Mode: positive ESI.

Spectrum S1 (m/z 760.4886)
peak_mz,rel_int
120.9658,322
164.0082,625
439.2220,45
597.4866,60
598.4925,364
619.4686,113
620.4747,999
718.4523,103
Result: C41H72NNaO8P+; most likely C41H72NO8P as [M+Na]+. No structure assigned. Likely class: Glycerophospholipids. Elutes at 8.4 min.
Assigned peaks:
  m/z 718.4523 C39H68NaO8P+•
  m/z 597.4866 C39H65O4+
  m/z 439.2220 C21H37NaO6P+
  m/z 164.0082 C2H8NNaO4P+

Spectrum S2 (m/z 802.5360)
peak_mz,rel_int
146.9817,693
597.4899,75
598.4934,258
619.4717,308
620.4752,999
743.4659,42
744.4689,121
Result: Composition C44H78NNaO8P+; not identified further. Likely class: Glycerophospholipids. Elutes at 8.2 min.
Assigned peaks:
  m/z 744.4689 C41H70NaO8P+•
  m/z 620.4752 C35H68NNaO4P+
  m/z 619.4717 C41H63O4+
  m/z 146.9817 C2H5NaO4P+

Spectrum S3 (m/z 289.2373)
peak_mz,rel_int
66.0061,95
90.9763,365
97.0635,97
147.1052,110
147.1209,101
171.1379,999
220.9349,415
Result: C16H33O4+; most likely C16H32O4 as [M+H]+. No structure assigned. Likely class: Fatty Acyls. Elutes at 8.0 min.
Assigned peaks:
  m/z 171.1379 C10H19O2+
Structure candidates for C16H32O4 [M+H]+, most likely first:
  0.13 2-(2-butoxyethoxy)ethyl octanoate, CCCCCCCC(=O)OCCOCCOCCCC
  0.13 2-(2-butoxyethoxy)ethyl 2-ethylhexanoate, CCCCOCCOCCOC(=O)C(CC)CCCC
  0.74 not listed

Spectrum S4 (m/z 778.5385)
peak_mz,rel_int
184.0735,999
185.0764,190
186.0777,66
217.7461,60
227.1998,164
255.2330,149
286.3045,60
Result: Lipid: PC 36:6 (C44H76NO8P, [M+H]+). Elutes at 7.7 min.
Assigned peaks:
  m/z 227.1998 C14H27O2+
  m/z 184.0735 C5H15NO4P+

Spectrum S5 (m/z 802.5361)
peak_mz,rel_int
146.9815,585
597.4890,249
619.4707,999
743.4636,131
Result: C44H78NNaO8P+; most likely C44H78NO8P as [M+Na]+. No structure assigned. Likely class: Glycerophospholipids. Elutes at 8.3 min.
Assigned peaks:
  m/z 619.4707 C41H63O4+
  m/z 597.4890 C42H63NO+•
  m/z 146.9815 C2H5NaO4P+

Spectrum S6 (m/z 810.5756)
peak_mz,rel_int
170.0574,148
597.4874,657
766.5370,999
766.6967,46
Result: Unassigned. Elutes at 8.4 min.

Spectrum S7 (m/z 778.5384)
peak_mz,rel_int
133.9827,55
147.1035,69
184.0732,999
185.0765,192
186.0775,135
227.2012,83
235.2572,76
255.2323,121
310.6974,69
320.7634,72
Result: Fragments are those of a phosphatidylcholine. Mass fits PC 36:6, C44H76NO8P, as [M+H]+. Elutes at 7.8 min.
Assigned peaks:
  m/z 255.2323 C16H31O2+
  m/z 184.0732 C5H15NO4P+

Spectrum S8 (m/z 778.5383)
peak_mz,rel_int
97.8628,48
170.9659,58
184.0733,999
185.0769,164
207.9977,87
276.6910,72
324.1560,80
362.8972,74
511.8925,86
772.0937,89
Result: phosphatidylcholine; PC 36:6; C44H76NO8P; [M+H]+. Elutes at 7.8 min.
Assigned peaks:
  m/z 324.1560 C13H27NO6P+
  m/z 184.0733 C5H15NO4P+

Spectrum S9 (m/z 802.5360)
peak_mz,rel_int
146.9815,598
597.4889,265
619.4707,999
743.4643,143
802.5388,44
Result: C44H78NNaO8P+; most likely C44H78NO8P as [M+Na]+. No structure assigned. Likely class: Glycerophospholipids. Elutes at 8.2 min.
Assigned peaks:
  m/z 802.5388 precursor
  m/z 619.4707 C41H63O4+
  m/z 597.4889 C42H63NO+•
  m/z 146.9815 C2H5NaO4P+

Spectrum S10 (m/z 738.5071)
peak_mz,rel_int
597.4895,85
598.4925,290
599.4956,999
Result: Composition C41H73NO8P+; not identified further. Likely class: Glycerophospholipids. Elutes at 8.3 min.

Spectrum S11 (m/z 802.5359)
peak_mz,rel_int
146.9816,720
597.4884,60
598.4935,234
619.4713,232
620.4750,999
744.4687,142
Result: Composition C44H78NNaO8P+; not identified further. Likely class: Glycerophospholipids. Elutes at 8.1 min.
Assigned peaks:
  m/z 744.4687 C41H70NaO8P+•
  m/z 620.4750 C35H68NNaO4P+
  m/z 619.4713 C41H63O4+
  m/z 146.9816 C2H5NaO4P+

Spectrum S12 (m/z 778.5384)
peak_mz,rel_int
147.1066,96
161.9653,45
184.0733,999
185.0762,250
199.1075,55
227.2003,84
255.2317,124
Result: phosphatidylcholine; PC 36:6; C44H76NO8P; [M+H]+. Elutes at 7.6 min.
Assigned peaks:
  m/z 255.2317 C16H31O2+
  m/z 227.2003 C14H27O2+
  m/z 184.0733 C5H15NO4P+

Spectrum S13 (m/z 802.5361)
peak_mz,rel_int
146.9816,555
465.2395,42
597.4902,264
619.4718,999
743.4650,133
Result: C44H78NNaO8P+; most likely C44H78NO8P as [M+Na]+. No structure assigned. Likely class: Glycerophospholipids. Elutes at 8.1 min.
Assigned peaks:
  m/z 619.4718 C41H63O4+
  m/z 597.4902 C42H63NO+•
  m/z 465.2395 C25H38O6P+
  m/z 146.9816 C2H5NaO4P+

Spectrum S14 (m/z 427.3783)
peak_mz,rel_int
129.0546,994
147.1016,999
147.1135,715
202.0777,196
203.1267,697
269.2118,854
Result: C26H51O4+; most likely C26H50O4 as [M+H]+. No structure assigned. Elutes at 7.9 min.
Assigned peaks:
  m/z 203.1267 C10H19O4+
  m/z 147.1016 C7H15O3+
  m/z 129.0546 C6H9O3+
Structure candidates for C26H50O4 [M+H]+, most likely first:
  0.09 bis(8-methylnonyl) hexanedioate, CC(C)CCCCCCCOC(=O)CCCCC(=O)OCCCCCCCC(C)C
  0.03 didecyl hexanedioate, CCCCCCCCCCOC(=O)CCCCC(=O)OCCCCCCCCCC
  0.88 not listed

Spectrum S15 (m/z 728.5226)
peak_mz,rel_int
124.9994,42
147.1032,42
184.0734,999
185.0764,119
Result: Level 3: PC 32:3 | C40H74NO8P | [M+H]+. Elutes at 7.6 min.
Assigned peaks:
  m/z 184.0734 C5H15NO4P+
  m/z 124.9994 C2H6O4P+

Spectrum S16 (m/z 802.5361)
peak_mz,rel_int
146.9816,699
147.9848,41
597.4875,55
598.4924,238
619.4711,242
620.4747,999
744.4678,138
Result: Composition C44H78NNaO8P+; not identified further. Likely class: Glycerophospholipids. Elutes at 8.3 min.
Assigned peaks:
  m/z 744.4678 C41H70NaO8P+•
  m/z 619.4711 C41H63O4+
  m/z 598.4924 C33H70NNaO4P+
  m/z 597.4875 C39H65O4+
  m/z 146.9816 C2H5NaO4P+

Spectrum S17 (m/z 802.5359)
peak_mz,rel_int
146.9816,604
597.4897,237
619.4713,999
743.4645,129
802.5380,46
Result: C44H78NNaO8P+; most likely C44H78NO8P as [M+Na]+. No structure assigned. Likely class: Glycerophospholipids. Elutes at 8.1 min.
Assigned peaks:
  m/z 802.5380 precursor
  m/z 619.4713 C41H63O4+
  m/z 597.4897 C42H63NO+•
  m/z 146.9816 C2H5NaO4P+

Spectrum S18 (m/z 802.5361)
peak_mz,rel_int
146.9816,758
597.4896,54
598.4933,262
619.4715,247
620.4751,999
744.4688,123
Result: Composition C44H78NNaO8P+; not identified further. Likely class: Glycerophospholipids. Elutes at 8.1 min.
Assigned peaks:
  m/z 744.4688 C41H70NaO8P+•
  m/z 620.4751 C35H68NNaO4P+
  m/z 619.4715 C41H63O4+
  m/z 146.9816 C2H5NaO4P+

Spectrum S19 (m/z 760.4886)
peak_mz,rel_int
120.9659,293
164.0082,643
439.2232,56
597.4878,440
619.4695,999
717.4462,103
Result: C41H72NNaO8P+; most likely C41H72NO8P as [M+Na]+. No structure assigned. Likely class: Glycerophospholipids. Elutes at 8.4 min.
Assigned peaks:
  m/z 717.4462 C39H67NaO8P+ (loss of C2H5N)
  m/z 597.4878 C39H65O4+
  m/z 439.2232 C23H36O6P+
  m/z 164.0082 C2H8NNaO4P+

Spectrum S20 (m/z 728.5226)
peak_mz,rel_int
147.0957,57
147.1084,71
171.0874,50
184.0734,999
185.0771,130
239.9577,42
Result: Fragments are those of a phosphatidylcholine. Mass fits PC 32:3, C40H74NO8P, as [M+H]+. Elutes at 7.8 min.
Assigned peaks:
  m/z 184.0734 C5H15NO4P+

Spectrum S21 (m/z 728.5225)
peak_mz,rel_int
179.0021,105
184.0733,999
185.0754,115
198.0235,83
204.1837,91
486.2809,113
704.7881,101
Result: Level 3: PC 32:3 | C40H74NO8P | [M+H]+. Elutes at 7.9 min.
Assigned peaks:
  m/z 184.0733 C5H15NO4P+

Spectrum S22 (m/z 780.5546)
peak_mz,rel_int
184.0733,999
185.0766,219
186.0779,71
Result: phosphatidylcholine; PC 36:5; C44H78NO8P; [M+H]+. Elutes at 8.4 min.
Assigned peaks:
  m/z 184.0733 C5H15NO4P+

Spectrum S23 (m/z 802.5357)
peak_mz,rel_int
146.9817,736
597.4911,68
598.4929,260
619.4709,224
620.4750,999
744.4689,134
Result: Composition C44H78NNaO8P+; not identified further. Likely class: Glycerophospholipids. Elutes at 8.3 min.
Assigned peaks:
  m/z 744.4689 C41H70NaO8P+•
  m/z 620.4750 C35H68NNaO4P+
  m/z 619.4709 C41H63O4+
  m/z 146.9817 C2H5NaO4P+

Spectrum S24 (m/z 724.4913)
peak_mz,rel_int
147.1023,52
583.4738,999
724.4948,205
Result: phosphatidylethanolamine; PE 35:5; C40H70NO8P; [M+H]+. Elutes at 7.5 min.

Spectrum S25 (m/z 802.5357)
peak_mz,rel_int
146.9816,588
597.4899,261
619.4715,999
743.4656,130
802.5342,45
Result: C44H78NNaO8P+; most likely C44H78NO8P as [M+Na]+. No structure assigned. Likely class: Glycerophospholipids. Elutes at 8.3 min.
Assigned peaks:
  m/z 802.5342 precursor
  m/z 619.4715 C41H63O4+
  m/z 597.4899 C42H63NO+•
  m/z 146.9816 C2H5NaO4P+

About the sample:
Instrument: Orbitrap ID-X
Sample: run type: pooled QC; method: reverse phase, positive mode, MS/MS without DDA, Orbitrap ID-X
Project: Komagataella phaffii lipids RP IDX
Tags: yeast, RP, lipids
Repository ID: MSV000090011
